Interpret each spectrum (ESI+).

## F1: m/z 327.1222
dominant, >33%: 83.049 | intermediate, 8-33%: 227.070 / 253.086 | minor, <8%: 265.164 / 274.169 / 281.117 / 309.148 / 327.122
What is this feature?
The ion is C19H19O5+. Likely class: Coumarins and derivatives. (p = 1.00). Retention 452 s.
Peak formulas, by exact mass: 327.122 C19H19O5+ precursor; 253.086 C16H13O3+; 227.070 C14H11O3+; 83.049 C5H7O+

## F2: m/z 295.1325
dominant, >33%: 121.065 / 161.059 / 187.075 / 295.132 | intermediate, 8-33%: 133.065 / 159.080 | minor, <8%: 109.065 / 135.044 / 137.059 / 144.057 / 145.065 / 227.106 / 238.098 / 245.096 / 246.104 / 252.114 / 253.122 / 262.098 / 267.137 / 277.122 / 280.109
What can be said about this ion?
Level 2: 1,5-bis(4-methoxyphenyl)penta-1,4-dien-3-one | C19H18O3 | [M+H]+ | COc1ccc(C=CC(=O)C=Cc2ccc(OC)cc2)cc1. Retention 452 s.
Peak formulas, by exact mass: 295.132 C19H19O3+ precursor; 277.122 C19H17O2+; 267.137 C18H19O2+; 253.122 C17H17O2+; 245.096 C18H13O+; 227.106 C15H15O2+; 187.075 C12H11O2+ (*C=CC(=O)C=Cc1ccc(OC)cc1); 161.059 C10H9O2+ (*C(=O)C=Cc1ccc(OC)cc1); 159.080 C11H11O+; 145.065 C10H9O+; 144.057 C10H8O+•; 137.059 C8H9O2+; 135.044 C8H7O2+; 133.065 C9H9O+ (*C=Cc1ccc(OC)cc1); 121.065 C8H9O+; 109.065 C7H9O+ (*c1ccc(OC)cc1)

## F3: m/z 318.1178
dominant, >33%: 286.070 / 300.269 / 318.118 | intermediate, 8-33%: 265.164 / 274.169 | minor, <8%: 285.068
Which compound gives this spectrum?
Unknown. Retention 454 s.

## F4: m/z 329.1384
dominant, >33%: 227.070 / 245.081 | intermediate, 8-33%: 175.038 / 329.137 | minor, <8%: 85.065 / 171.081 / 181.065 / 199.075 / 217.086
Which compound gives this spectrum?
The ion is C19H21O5+. Likely class: Coumarins and derivatives. (p = 1.00). Retention 458 s.
Peak formulas, by exact mass: 329.137 C19H21O5+ precursor; 245.081 C14H13O4+; 227.070 C14H11O3+; 217.086 C13H13O3+; 199.075 C13H11O2+; 175.038 C10H7O3+; 171.081 C12H11O+

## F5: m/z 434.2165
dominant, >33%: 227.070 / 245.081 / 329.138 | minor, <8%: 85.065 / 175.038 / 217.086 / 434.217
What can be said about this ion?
The ion is C23H32NO7+. Likely class: Coumarins and derivatives. (p = 1.00). Retention 460 s.
Peak formulas, by exact mass: 434.217 C23H32NO7+ precursor; 329.138 C19H21O5+; 245.081 C14H13O4+; 227.070 C14H11O3+; 175.038 C10H7O3+

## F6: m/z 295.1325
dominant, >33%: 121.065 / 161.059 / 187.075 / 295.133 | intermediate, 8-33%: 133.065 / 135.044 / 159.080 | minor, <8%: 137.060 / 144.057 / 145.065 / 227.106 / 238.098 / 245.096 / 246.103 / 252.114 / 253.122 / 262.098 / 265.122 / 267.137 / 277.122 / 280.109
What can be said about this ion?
Putatively 1,5-bis(4-methoxyphenyl)penta-1,4-dien-3-one (C19H18O3, [M+H]+): COc1ccc(C=CC(=O)C=Cc2ccc(OC)cc2)cc1. Retention 463 s.
Peak formulas, by exact mass: 295.133 C19H19O3+ precursor; 277.122 C19H17O2+; 267.137 C18H19O2+; 265.122 C18H17O2+; 253.122 C17H17O2+; 245.096 C18H13O+; 227.106 C15H15O2+; 187.075 C12H11O2+ (*C=CC(=O)C=Cc1ccc(OC)cc1); 161.059 C10H9O2+ (*C(=O)C=Cc1ccc(OC)cc1); 159.080 C11H11O+; 145.065 C10H9O+; 144.057 C10H8O+•; 137.060 C8H9O2+; 135.044 C8H7O2+; 133.065 C9H9O+ (*C=Cc1ccc(OC)cc1); 121.065 C8H9O+

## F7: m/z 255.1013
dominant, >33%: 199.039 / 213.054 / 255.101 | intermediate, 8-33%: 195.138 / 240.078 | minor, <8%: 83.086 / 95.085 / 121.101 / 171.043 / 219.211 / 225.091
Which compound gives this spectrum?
The ion is C16H15O3+. Likely class: Coumarins and derivatives. (p = 1.00). Retention 467 s.
Peak formulas, by exact mass: 255.101 C16H15O3+ precursor; 240.078 C15H12O3+•; 213.054 C13H9O3+; 199.039 C12H7O3+; 171.043 C11H7O2+

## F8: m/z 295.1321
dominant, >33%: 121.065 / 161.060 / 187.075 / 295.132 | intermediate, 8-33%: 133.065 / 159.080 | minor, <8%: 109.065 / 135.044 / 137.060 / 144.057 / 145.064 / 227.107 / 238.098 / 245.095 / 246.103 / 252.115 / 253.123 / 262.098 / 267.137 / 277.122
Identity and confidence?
Level 2: 1,5-bis(4-methoxyphenyl)penta-1,4-dien-3-one | C19H18O3 | [M+H]+ | COc1ccc(C=CC(=O)C=Cc2ccc(OC)cc2)cc1. Retention 468 s.
Peak formulas, by exact mass: 295.132 C19H19O3+ precursor; 277.122 C19H17O2+; 267.137 C18H19O2+; 253.123 C17H17O2+; 245.095 C18H13O+; 227.107 C15H15O2+; 187.075 C12H11O2+ (*C=CC(=O)C=Cc1ccc(OC)cc1); 161.060 C10H9O2+ (*C(=O)C=Cc1ccc(OC)cc1); 159.080 C11H11O+; 145.064 C10H9O+; 144.057 C10H8O+•; 137.060 C8H9O2+; 135.044 C8H7O2+; 133.065 C9H9O+ (*C=Cc1ccc(OC)cc1); 121.065 C8H9O+; 109.065 C7H9O+ (*c1ccc(OC)cc1)

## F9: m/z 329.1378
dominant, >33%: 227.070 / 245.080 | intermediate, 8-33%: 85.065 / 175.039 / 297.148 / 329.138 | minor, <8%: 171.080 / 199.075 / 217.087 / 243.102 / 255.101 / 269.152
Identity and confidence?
The ion is C19H21O5+. Likely class: Coumarins and derivatives. (p = 1.00). Retention 469 s.
Peak formulas, by exact mass: 329.138 C19H21O5+ precursor; 245.080 C14H13O4+; 227.070 C14H11O3+; 217.087 C13H13O3+; 199.075 C13H11O2+; 175.039 C10H7O3+; 171.080 C12H11O+; 85.065 C5H9O+

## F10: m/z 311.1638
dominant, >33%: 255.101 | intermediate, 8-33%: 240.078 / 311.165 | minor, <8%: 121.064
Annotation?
Ion formula probably C20H23O3+. (p = 0.70). Retention 470 s.
Peak formulas, by exact mass: 311.165 C20H23O3+ precursor; 255.101 C16H15O3+; 240.078 C15H12O3+•

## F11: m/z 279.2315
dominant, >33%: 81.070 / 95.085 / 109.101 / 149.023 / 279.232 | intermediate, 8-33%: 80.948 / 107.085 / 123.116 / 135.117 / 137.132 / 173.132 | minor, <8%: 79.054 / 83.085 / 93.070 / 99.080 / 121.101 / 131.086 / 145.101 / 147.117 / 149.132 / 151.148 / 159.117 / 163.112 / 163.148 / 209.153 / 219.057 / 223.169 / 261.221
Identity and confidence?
The ion is C18H31O2+. (p = 1.00). Retention 478 s.
Peak formulas, by exact mass: 279.232 C18H31O2+ precursor; 261.221 C18H29O+; 223.169 C14H23O2+; 209.153 C13H21O2+; 163.148 C12H19+; 163.112 C11H15O+; 151.148 C11H19+; 149.132 C11H17+; 147.117 C11H15+; 145.101 C11H13+; 137.132 C10H17+; 135.117 C10H15+; 131.086 C10H11+; 123.116 C9H15+; 121.101 C9H13+; 109.101 C8H13+; 107.085 C8H11+; 99.080 C6H11O+; 95.085 C7H11+; 93.070 C7H9+; 83.085 C6H11+; 81.070 C6H9+; 79.054 C6H7+

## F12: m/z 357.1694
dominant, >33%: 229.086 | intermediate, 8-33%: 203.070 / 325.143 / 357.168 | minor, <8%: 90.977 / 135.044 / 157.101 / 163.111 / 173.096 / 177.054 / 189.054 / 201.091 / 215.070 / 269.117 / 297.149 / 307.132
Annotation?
The ion is C21H25O5+. Likely class: Coumarins and derivatives. (p = 0.99). Retention 484 s.
Peak formulas, by exact mass: 357.168 C21H25O5+ precursor; 325.143 C20H21O4+; 229.086 C14H13O3+; 215.070 C13H11O3+; 203.070 C12H11O3+; 189.054 C11H9O3+; 173.096 C12H13O+; 157.101 C12H13+

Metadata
Acquired on: Q Exactive
This injection: material: NIH natural product standard mixture; treatment: post-column water (control)
Title: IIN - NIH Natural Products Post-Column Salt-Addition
